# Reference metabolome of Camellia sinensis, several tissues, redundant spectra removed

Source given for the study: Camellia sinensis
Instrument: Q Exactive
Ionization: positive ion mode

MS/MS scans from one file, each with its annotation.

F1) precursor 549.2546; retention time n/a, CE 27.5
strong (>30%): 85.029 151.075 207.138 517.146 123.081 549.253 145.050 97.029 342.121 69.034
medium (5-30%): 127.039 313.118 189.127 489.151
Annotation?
The ion is C25H41O13+.
Peaks: m/z 69.034 C4H5O+; m/z 85.029 C4H5O2+; m/z 97.029 C5H5O2+; m/z 123.081 C8H11O+; m/z 127.039 C6H7O3+; m/z 145.050 C6H9O4+; m/z 151.075 C9H11O2+; m/z 189.127 C13H17O+; m/z 207.138 C13H19O2+; m/z 549.253 C25H41O13+ (precursor)

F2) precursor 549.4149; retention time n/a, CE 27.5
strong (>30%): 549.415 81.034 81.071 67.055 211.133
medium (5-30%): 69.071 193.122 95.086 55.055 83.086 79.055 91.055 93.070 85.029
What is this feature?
The ion is C33H57O6+. Likely class: Glycerolipids.
Peaks: m/z 55.055 C4H7+; m/z 67.055 C5H7+; m/z 69.071 C5H9+; m/z 79.055 C6H7+; m/z 81.034 C5H5O+; m/z 81.071 C6H9+; m/z 83.086 C6H11+; m/z 85.029 C4H5O2+; m/z 91.055 C7H7+; m/z 93.070 C7H9+; m/z 95.086 C7H11+; m/z 193.122 C12H17O2+; m/z 211.133 C12H19O3+; m/z 549.415 C33H57O6+ (precursor)

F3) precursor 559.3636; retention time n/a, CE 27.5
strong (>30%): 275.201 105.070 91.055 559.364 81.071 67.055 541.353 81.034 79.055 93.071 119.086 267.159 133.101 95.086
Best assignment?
Tentative composition C33H51O7+.
Peaks: m/z 67.055 C5H7+; m/z 79.055 C6H7+; m/z 81.034 C5H5O+; m/z 81.071 C6H9+; m/z 91.055 C7H7+; m/z 93.071 C7H9+; m/z 95.086 C7H11+; m/z 105.070 C8H9+; m/z 119.086 C9H11+; m/z 133.101 C10H13+; m/z 267.159 C15H23O4+; m/z 275.201 C18H27O2+; m/z 541.353 C33H49O6+; m/z 559.364 C33H51O7+ (precursor)

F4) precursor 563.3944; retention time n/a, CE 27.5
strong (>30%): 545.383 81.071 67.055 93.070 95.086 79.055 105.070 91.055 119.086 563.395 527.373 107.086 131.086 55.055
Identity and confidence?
The ion is C33H55O7+.
Peaks: m/z 55.055 C4H7+; m/z 67.055 C5H7+; m/z 79.055 C6H7+; m/z 81.071 C6H9+; m/z 91.055 C7H7+; m/z 93.070 C7H9+; m/z 95.086 C7H11+; m/z 105.070 C8H9+; m/z 107.086 C8H11+; m/z 119.086 C9H11+; m/z 131.086 C10H11+; m/z 527.373 C33H51O5+; m/z 545.383 C33H53O6+; m/z 563.395 C33H55O7+ (precursor)

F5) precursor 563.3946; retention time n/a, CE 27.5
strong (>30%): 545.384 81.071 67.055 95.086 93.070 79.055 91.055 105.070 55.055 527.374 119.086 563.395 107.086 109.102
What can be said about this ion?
The ion is C33H55O7+.
Peaks: m/z 55.055 C4H7+; m/z 67.055 C5H7+; m/z 79.055 C6H7+; m/z 81.071 C6H9+; m/z 91.055 C7H7+; m/z 93.070 C7H9+; m/z 95.086 C7H11+; m/z 105.070 C8H9+; m/z 107.086 C8H11+; m/z 109.102 C8H13+; m/z 119.086 C9H11+; m/z 527.374 C33H51O5+; m/z 545.384 C33H53O6+; m/z 563.395 C33H55O7+ (precursor)

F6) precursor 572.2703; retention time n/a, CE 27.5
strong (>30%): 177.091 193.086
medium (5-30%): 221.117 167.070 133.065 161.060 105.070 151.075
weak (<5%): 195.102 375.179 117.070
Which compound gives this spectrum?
Likely formula C27H38O12 ([M+NH4]+, ion C27H42NO12+).
Peaks: m/z 105.070 C8H9+; m/z 133.065 C9H9O+; m/z 151.075 C9H11O2+; m/z 161.060 C10H9O2+; m/z 167.070 C9H11O3+; m/z 177.091 C11H13O2+; m/z 193.086 C11H13O3+; m/z 195.102 C11H15O3+; m/z 221.117 C13H17O3+

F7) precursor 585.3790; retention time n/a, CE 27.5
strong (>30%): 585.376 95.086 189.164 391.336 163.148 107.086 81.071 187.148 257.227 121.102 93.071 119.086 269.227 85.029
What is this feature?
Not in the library, but it fragments like a known compound (CC(=O)OCC1(C)C(OC(C)=O)CCC2(C)CC3CCC4=C(CC(=O)C5C4(C)CCC(OC(C)=O)C5(C)C)CC3(C)CC21) offset by -14.0157 = -CH2. (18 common, 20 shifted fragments) That gives C35H52O7 ([M+H]+). Most simply one CH2 fewer (demethylated form or lower homolog), position undetermined. The formula is firmer than the structure.
Peaks: m/z 81.071 C6H9+; m/z 85.029 C4H5O2+; m/z 93.071 C7H9+; m/z 95.086 C7H11+; m/z 107.086 C8H11+; m/z 119.086 C9H11+; m/z 121.102 C9H13+; m/z 163.148 C12H19+; m/z 187.148 C14H19+; m/z 189.164 C14H21+; m/z 257.227 C19H29+; m/z 391.336 C29H43+; m/z 585.376 C35H53O7+ (precursor)

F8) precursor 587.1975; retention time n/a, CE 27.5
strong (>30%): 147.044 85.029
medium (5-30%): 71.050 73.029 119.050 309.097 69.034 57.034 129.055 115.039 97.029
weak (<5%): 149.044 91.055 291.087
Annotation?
The ion is C26H35O15+.
Peaks: m/z 57.034 C3H5O+; m/z 69.034 C4H5O+; m/z 71.050 C4H7O+; m/z 73.029 C3H5O2+; m/z 85.029 C4H5O2+; m/z 91.055 C7H7+; m/z 97.029 C5H5O2+; m/z 115.039 C5H7O3+; m/z 119.050 C8H7O+; m/z 129.055 C6H9O3+; m/z 147.044 C9H7O2+; m/z 149.044 C5H9O5+; m/z 309.097 C15H17O7+

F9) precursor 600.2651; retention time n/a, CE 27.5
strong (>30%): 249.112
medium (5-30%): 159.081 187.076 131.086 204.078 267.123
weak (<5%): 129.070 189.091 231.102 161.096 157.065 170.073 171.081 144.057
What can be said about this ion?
Likely formula C28H38O13 ([M+NH4]+, ion C28H42NO13+). Likely class: Lignan glycosides.
Peaks: m/z 129.070 C10H9+; m/z 131.086 C10H11+; m/z 159.081 C11H11O+; m/z 187.076 C12H11O2+; m/z 249.112 C14H17O4+; m/z 267.123 C14H19O5+
Ranked candidates for C28H38O13 [M+NH4]+: Lyoniresinol 9'-glucoside, COc1cc(C2c3c(cc(OC)c(O)c3OC)CC(CO)C2COC2OC(CO)C(O)C(O)C2O)cc(OC)c1O 26%; Lyoniresinol 9-glucoside, COc1cc(C2c3c(cc(OC)c(O)c3OC)CC(COC3OC(CO)C(O)C(O)C3O)C2CO)cc(OC)c1O 7%; none of these 67%

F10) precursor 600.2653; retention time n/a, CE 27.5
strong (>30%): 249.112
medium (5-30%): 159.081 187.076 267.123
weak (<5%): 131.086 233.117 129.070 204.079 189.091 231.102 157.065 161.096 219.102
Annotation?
Likely formula C28H38O13 ([M+NH4]+, ion C28H42NO13+). Likely class: Lignan glycosides.
Peaks: m/z 131.086 C10H11+; m/z 159.081 C11H11O+; m/z 187.076 C12H11O2+; m/z 233.117 C14H17O3+; m/z 249.112 C14H17O4+; m/z 267.123 C14H19O5+
Ranked candidates for C28H38O13 [M+NH4]+: Lyoniresinol 9'-glucoside, COc1cc(C2c3c(cc(OC)c(O)c3OC)CC(CO)C2COC2OC(CO)C(O)C(O)C2O)cc(OC)c1O 26%; Lyoniresinol 9-glucoside, COc1cc(C2c3c(cc(OC)c(O)c3OC)CC(COC3OC(CO)C(O)C(O)C3O)C2CO)cc(OC)c1O 7%; none of these 67%

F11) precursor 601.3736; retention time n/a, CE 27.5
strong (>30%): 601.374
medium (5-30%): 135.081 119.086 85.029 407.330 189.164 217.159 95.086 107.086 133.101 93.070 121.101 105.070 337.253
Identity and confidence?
The ion is C35H53O8+.
Peaks: m/z 85.029 C4H5O2+; m/z 93.070 C7H9+; m/z 95.086 C7H11+; m/z 105.070 C8H9+; m/z 107.086 C8H11+; m/z 119.086 C9H11+; m/z 121.101 C9H13+; m/z 133.101 C10H13+; m/z 135.081 C9H11O+; m/z 189.164 C14H21+; m/z 217.159 C15H21O+; m/z 337.253 C24H33O+; m/z 407.330 C29H43O+; m/z 601.374 C35H53O8+ (precursor)

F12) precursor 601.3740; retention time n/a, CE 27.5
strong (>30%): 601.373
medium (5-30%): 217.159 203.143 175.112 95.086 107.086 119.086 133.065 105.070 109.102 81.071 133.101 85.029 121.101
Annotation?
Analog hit: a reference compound | CC(=O)OCC1(C)C(OC(C)=O)CCC2(C)CC3CCC4C(=CC(=O)C5C(C)(C)C(OC(C)=O)CCC45C)CC3(C)CC21 | [M+H]+ | delta +1.9793 | +O -CH2. 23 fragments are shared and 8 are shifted. Likely C35H52O8, observed as [M+H]+. The scaffold is a hypothesis.
Peaks: m/z 81.071 C6H9+; m/z 85.029 C4H5O2+; m/z 95.086 C7H11+; m/z 105.070 C8H9+; m/z 107.086 C8H11+; m/z 109.102 C8H13+; m/z 119.086 C9H11+; m/z 121.101 C9H13+; m/z 133.065 C9H9O+; m/z 133.101 C10H13+; m/z 175.112 C12H15O+; m/z 203.143 C14H19O+; m/z 217.159 C15H21O+; m/z 601.373 C35H53O8+ (precursor)
